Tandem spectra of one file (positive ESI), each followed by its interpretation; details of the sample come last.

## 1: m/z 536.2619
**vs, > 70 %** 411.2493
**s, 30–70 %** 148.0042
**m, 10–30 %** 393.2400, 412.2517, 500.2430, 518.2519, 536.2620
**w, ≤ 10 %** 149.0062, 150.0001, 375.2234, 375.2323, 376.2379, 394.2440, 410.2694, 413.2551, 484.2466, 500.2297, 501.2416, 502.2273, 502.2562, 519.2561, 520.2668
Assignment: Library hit: CC(CCC(=O)NCCS(=O)(=O)O)C1CCC2C3C(O)CC4CC(=O)CCC4(C)C3CC(O)C12C; C26H43NO7S; [M+Na]+. RT = 639 s Energy setting: 15.
Fragment ions: 536.2620 C26H43NNaO7S+ precursor; 411.2493 C24H36NaO4+

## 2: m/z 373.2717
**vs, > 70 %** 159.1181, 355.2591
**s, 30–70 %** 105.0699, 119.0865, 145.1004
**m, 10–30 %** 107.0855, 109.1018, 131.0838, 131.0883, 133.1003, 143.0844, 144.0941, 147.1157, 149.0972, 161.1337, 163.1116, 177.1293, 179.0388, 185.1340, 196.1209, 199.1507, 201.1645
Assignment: Composition C24H37O3+; not identified further. RT = 677 s Energy setting: 15.
Fragment ions: 201.1645 C15H21+; 185.1340 C14H17+; 163.1116 C11H15O+; 161.1337 C12H17+; 159.1181 C12H15+; 149.0972 C10H13O+; 145.1004 C11H13+; 144.0941 C11H12+•; 119.0865 C9H11+; 109.1018 C8H13+; 107.0855 C8H11+; 105.0699 C8H9+
Ranked candidates for C24H38O4 [M+H-H2O]+: CC(CCC(=O)O)C1CCC2C3CC(=O)C4CC(O)CCC4(C)C3CCC12C, p=7%; 7alpha-hydroxy-3-oxo-5beta-cholan-24-oate, CC(CCC(=O)O)C1CCC2C3C(O)CC4CC(=O)CCC4(C)C3CCC12C, p=6%; not listed, p=87%

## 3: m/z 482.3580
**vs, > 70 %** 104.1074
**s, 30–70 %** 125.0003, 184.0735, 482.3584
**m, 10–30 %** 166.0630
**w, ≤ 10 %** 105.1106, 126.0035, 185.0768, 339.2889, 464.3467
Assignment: [M+H]+ of LPC O-16:0, C24H52NO6P. RT = 784 s Energy setting: 15.
Fragment ions: 482.3584 C24H53NO6P+ precursor; 184.0735 C5H15NO4P+; 166.0630 C5H13NO3P+; 125.0003 C2H6O4P+; 104.1074 C5H14NO+

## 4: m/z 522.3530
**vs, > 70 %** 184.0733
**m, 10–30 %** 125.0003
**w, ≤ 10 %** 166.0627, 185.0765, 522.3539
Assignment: Composition C26H53NO7P+; not identified further. Class: Glycerophospholipids. RT = 775 s Energy setting: 15.
Fragment ions: 522.3539 C26H53NO7P+ precursor; 184.0733 C5H15NO4P+; 125.0003 C2H6O4P+

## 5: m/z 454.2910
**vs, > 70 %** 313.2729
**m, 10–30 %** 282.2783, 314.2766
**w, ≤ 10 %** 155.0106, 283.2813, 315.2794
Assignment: lysophosphatidylethanolamine; LPE 16:0; C21H44NO7P; [M+H]+. RT = 771 s Energy setting: 15.
Fragment ions: 313.2729 C19H37O3+; 282.2783 C18H36NO+

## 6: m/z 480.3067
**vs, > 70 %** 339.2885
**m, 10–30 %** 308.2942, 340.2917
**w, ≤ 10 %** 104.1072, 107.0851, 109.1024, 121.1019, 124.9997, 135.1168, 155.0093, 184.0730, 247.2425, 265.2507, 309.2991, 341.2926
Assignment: Level 3: LPE 18:1 | C23H46NO7P | [M+H]+. RT = 781 s Energy setting: 15.
Fragment ions: 339.2885 C21H39O3+; 308.2942 C20H38NO+

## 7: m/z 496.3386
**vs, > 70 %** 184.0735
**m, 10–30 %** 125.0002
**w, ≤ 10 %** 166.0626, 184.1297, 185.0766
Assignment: Composition C24H51NO7P+; not identified further. Class: Glycerophospholipids. RT = 766 s Energy setting: 15.
Fragment ions: 184.0735 C5H15NO4P+; 125.0002 C2H6O4P+

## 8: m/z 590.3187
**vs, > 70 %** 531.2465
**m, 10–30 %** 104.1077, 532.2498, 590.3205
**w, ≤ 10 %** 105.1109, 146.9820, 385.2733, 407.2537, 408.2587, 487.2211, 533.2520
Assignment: [M+Na]+ of LPC 22:6, C30H50NO7P. RT = 752 s Energy setting: 15.
Fragment ions: 590.3205 C30H50NNaO7P+ precursor; 531.2465 C27H41NaO7P+; 146.9820 C2H5NaO4P+; 104.1077 C5H14NO+

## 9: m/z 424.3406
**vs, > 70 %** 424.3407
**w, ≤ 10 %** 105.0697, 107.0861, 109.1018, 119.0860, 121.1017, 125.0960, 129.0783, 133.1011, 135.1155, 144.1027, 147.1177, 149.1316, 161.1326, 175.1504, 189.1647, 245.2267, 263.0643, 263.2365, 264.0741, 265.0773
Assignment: Composition C25H46NO4+; not identified further. RT = 741 s Energy setting: 15.
Fragment ions: 424.3407 C25H46NO4+ precursor; 263.2365 C18H31O+; 245.2267 C18H29+; 189.1647 C14H21+; 161.1326 C12H17+; 147.1177 C11H15+; 144.1027 C7H14NO2+; 133.1011 C10H13+; 125.0960 C8H13O+; 121.1017 C9H13+; 119.0860 C9H11+; 109.1018 C8H13+; 107.0861 C8H11+; 105.0697 C8H9+

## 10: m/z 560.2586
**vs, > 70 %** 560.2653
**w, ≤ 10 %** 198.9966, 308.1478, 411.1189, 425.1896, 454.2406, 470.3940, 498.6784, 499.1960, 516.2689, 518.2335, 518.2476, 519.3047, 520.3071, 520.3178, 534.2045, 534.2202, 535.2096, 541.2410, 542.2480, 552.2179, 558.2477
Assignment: No annotation. RT = 635 s Energy setting: 15.

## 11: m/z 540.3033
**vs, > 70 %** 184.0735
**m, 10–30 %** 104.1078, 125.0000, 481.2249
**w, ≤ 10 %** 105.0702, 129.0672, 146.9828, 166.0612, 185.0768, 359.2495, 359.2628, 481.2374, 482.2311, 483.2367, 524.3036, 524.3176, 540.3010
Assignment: Composition C26H48NNaO7P+; not identified further. Class: Glycerophospholipids. RT = 743 s Energy setting: 15.
Fragment ions: 481.2374 C23H39NaO7P+; 104.1078 C5H14NO+

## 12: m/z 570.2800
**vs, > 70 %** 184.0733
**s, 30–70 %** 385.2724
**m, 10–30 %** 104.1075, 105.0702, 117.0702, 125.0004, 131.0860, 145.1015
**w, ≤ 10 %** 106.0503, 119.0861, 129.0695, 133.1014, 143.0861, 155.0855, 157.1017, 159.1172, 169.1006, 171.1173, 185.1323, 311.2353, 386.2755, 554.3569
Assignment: Ion C28H45NO9P+, likely [M+H]+ of C28H44NO9P; structure open. Class: Glycerophospholipids. RT = 782 s Energy setting: 15.
Fragment ions: 311.2353 C15H36O4P+; 185.1323 C14H17+; 184.0733 C5H15NO4P+; 171.1173 C13H15+; 169.1006 C13H13+; 159.1172 C12H15+; 157.1017 C12H13+; 155.0855 C12H11+; 145.1015 C11H13+; 143.0861 C11H11+; 133.1014 C10H13+; 131.0860 C10H11+; 129.0695 C10H9+; 125.0004 C2H6O4P+; 119.0861 C9H11+; 117.0702 C9H9+; 106.0503 C3H8NO3+; 105.0702 C8H9+; 104.1075 C5H14NO+

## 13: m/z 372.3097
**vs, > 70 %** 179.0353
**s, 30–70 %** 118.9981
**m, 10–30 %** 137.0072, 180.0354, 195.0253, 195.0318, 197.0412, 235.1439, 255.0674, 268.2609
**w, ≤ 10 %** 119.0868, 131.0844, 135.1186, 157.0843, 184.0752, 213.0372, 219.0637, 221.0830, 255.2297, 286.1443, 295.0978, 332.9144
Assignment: Not annotated. RT = 731 s Energy setting: 15.

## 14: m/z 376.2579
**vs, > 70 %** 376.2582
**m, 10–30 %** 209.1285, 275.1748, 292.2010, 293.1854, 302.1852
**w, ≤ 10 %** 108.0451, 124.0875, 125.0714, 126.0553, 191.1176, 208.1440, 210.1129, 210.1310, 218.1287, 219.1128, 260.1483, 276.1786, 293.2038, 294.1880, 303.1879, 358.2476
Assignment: Composition C21H34N3O3+; not identified further. RT = 712 s Energy setting: 15.
Fragment ions: 376.2582 C21H34N3O3+ precursor; 358.2476 C21H32N3O2+; 302.1852 C17H24N3O2+; 293.1854 C16H25N2O3+; 292.2010 C16H26N3O2+; 275.1748 C16H23N2O2+; 219.1128 C12H15N2O2+; 218.1287 C12H16N3O+; 210.1129 C11H16NO3+; 209.1285 C11H17N2O2+; 208.1440 C11H18N3O+; 191.1176 C11H15N2O+; 126.0553 C6H8NO2+; 125.0714 C6H9N2O+

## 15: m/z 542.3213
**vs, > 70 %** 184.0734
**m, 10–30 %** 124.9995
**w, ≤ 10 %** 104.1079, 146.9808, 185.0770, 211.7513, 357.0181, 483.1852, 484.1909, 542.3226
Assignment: Fragments are those of a lysophosphatidylcholine. Mass fits LPC 20:5, C28H48NO7P, as [M+H]+. RT = 733 s Energy setting: 15.
Fragment ions: 542.3226 C28H49NO7P+ precursor; 184.0734 C5H15NO4P+; 124.9995 C2H6O4P+; 104.1079 C5H14NO+

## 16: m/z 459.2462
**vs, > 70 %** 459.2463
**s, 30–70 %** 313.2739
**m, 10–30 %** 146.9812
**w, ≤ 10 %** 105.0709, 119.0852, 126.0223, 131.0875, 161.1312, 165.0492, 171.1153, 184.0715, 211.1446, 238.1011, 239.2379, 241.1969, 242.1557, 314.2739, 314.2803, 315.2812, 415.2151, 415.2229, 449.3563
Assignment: Composition C21H41NaO7P+; not identified further. Another ion of the same compound would help confirm this. RT = 776 s Energy setting: 15.
Fragment ions: 459.2463 C21H41NaO7P+ precursor; 313.2739 C19H37O3+; 239.2379 C16H31O+; 146.9812 C2H5NaO4P+; 119.0852 C9H11+

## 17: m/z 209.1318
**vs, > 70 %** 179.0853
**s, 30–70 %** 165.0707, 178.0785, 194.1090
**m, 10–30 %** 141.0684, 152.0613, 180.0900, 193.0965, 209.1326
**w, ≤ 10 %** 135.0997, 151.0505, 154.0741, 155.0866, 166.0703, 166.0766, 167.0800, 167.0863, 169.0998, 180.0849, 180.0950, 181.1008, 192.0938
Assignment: Tentative composition C16H17+. Another ion of the same compound would help confirm this. RT = 657 s Energy setting: 15.
Fragment ions: 209.1326 C16H17+ precursor; 194.1090 C15H14+•; 181.1008 C14H13+; 179.0853 C14H11+; 167.0863 C13H11+; 165.0707 C13H9+; 155.0866 C12H11+; 152.0613 C12H8+•

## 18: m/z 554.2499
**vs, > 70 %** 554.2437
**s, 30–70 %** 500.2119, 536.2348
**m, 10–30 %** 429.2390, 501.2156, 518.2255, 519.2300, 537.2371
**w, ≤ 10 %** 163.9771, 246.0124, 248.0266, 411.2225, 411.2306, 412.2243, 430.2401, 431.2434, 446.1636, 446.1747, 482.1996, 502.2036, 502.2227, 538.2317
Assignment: No annotation. RT = 656 s Energy setting: 15.

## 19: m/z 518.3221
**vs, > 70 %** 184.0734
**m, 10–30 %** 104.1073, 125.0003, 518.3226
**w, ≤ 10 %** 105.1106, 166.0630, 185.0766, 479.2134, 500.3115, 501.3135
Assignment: Lipid: LPC 18:3 (C26H48NO7P, [M+H]+). RT = 736 s Energy setting: 15.
Fragment ions: 518.3226 C26H49NO7P+ precursor; 500.3115 C26H47NO6P+; 184.0734 C5H15NO4P+; 125.0003 C2H6O4P+; 104.1073 C5H14NO+

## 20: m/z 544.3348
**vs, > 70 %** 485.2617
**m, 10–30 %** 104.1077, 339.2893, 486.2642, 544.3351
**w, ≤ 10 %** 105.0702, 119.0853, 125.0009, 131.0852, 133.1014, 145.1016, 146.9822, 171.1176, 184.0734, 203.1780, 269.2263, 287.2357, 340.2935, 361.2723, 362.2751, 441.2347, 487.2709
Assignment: Ion C26H52NNaO7P+, likely [M+Na]+ of C26H52NO7P; structure open. Class: Glycerophospholipids. RT = 784 s Energy setting: 15.
Fragment ions: 544.3351 C26H52NNaO7P+ precursor; 485.2617 C23H43NaO7P+; 146.9822 C2H5NaO4P+; 104.1077 C5H14NO+

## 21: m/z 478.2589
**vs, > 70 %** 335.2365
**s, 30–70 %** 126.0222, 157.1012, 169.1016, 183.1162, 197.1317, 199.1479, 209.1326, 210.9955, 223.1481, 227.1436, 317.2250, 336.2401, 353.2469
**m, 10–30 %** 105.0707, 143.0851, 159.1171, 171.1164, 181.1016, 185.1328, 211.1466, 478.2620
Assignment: Composition C26H40NO5S+; not identified further. Class: Steroids and steroid derivatives. RT = 638 s Energy setting: 15.
Fragment ions: 478.2620 C26H40NO5S+ precursor; 353.2469 C24H33O2+; 335.2365 C24H31O+; 317.2250 C24H29+; 227.1436 C16H19O+; 223.1481 C17H19+; 210.9955 C8H5NO4S+•; 209.1326 C16H17+; 199.1479 C15H19+; 197.1317 C15H17+; 185.1328 C14H17+; 183.1162 C14H15+; 181.1016 C14H13+; 171.1164 C13H15+; 169.1016 C13H13+; 159.1171 C12H15+; 157.1012 C12H13+; 143.0851 C11H11+; 126.0222 C2H8NO3S+; 105.0707 C8H9+

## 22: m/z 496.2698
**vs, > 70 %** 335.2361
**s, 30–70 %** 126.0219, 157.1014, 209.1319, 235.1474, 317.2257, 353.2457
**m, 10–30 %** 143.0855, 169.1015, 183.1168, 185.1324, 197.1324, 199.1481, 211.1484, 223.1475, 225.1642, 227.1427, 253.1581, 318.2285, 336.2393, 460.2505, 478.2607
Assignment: Composition C26H42NO6S+; not identified further. Class: Steroids and steroid derivatives. RT = 638 s Energy setting: 15.
Fragment ions: 478.2607 C26H40NO5S+; 460.2505 C26H38NO4S+; 335.2361 C24H31O+; 317.2257 C24H29+; 253.1581 C18H21O+; 235.1474 C18H19+; 227.1427 C16H19O+; 225.1642 C17H21+; 223.1475 C17H19+; 211.1484 C16H19+; 209.1319 C16H17+; 199.1481 C15H19+; 197.1324 C15H17+; 185.1324 C14H17+; 183.1168 C14H15+; 169.1015 C13H13+; 157.1014 C12H13+; 143.0855 C11H11+; 126.0219 C2H8NO3S+

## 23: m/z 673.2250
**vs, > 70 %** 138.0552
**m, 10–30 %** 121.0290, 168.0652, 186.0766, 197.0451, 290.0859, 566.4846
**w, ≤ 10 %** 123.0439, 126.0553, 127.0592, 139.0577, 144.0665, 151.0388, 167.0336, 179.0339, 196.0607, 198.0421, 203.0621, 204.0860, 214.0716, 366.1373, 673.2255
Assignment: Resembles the [M+H-H2O]+ spectrum of 6'-SLN (CC(=O)NC1C(O)OC(CO)C(OC2OC(COC3(C(=O)O)CC(O)C(NC(C)=O)C(C(O)C(O)CO)O3)C(O)C(O)C2O)C1O, m/z 657.2349); the precursor differs by +O. Ion formula C25H41N2O19+. Likely change: an extra oxygen (hydroxylated or oxidized form). The formula is firmer than the structure. RT = 661 s Energy setting: 15.
Fragment ions: 673.2255 C25H41N2O19+ precursor; 214.0716 C9H12NO5+; 204.0860 C8H14NO5+; 197.0451 C9H9O5+; 196.0607 C9H10NO4+; 186.0766 C8H12NO4+; 179.0339 C9H7O4+; 168.0652 C8H10NO3+; 167.0336 C8H7O4+; 151.0388 C8H7O3+; 144.0665 C6H10NO3+; 138.0552 C7H8NO2+; 126.0553 C6H8NO2+; 121.0290 C7H5O2+

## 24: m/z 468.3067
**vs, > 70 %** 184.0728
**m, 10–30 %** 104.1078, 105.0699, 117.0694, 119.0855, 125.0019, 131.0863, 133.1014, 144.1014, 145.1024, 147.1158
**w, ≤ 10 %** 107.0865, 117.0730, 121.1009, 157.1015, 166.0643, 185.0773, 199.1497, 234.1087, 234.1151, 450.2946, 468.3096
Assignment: Fragments are those of a lysophosphatidylcholine. Mass fits LPC 14:0, C22H46NO7P, as [M+H]+. RT = 738 s Energy setting: 15.
Fragment ions: 468.3096 C22H47NO7P+ precursor; 199.1497 C15H19+; 184.0728 C5H15NO4P+; 166.0643 C5H13NO3P+; 157.1015 C12H13+; 145.1024 C11H13+; 144.1014 C7H14NO2+; 133.1014 C10H13+; 131.0863 C10H11+; 121.1009 C9H13+; 119.0855 C9H11+; 117.0694 C9H9+; 107.0865 C8H11+; 105.0699 C8H9+; 104.1078 C5H14NO+

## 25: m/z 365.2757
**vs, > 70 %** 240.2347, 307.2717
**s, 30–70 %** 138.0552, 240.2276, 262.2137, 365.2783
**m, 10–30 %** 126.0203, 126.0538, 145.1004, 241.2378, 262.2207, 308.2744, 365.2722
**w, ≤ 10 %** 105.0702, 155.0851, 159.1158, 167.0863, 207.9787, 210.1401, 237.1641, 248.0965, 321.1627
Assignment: Lauramidopropyl betaine, CCCCCCCCCCCC(=O)NCCC[N+](C)(C)CC(=O)[O-] or a close isomer (C19H38N2O3, [M+Na]+). RT = 695 s Energy setting: 15.
Fragment ions: 365.2783 C19H38N2NaO3+ precursor; 307.2717 C17H36N2NaO+; 262.2137 C15H29NNaO+; 155.0851 C12H11+; 145.1004 C11H13+; 138.0552 C7H8NO2+; 126.0538 C4H9NNaO2+; 105.0702 C8H9+
Ranked candidates for C19H38N2O3 [M+Na]+: Lauramidopropyl betaine, CCCCCCCCCCCC(=O)NCCC[N+](C)(C)CC(=O)[O-], p=100%; not listed, p=0%

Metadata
Mass spectrometer: Waters SYNAPT G2-S
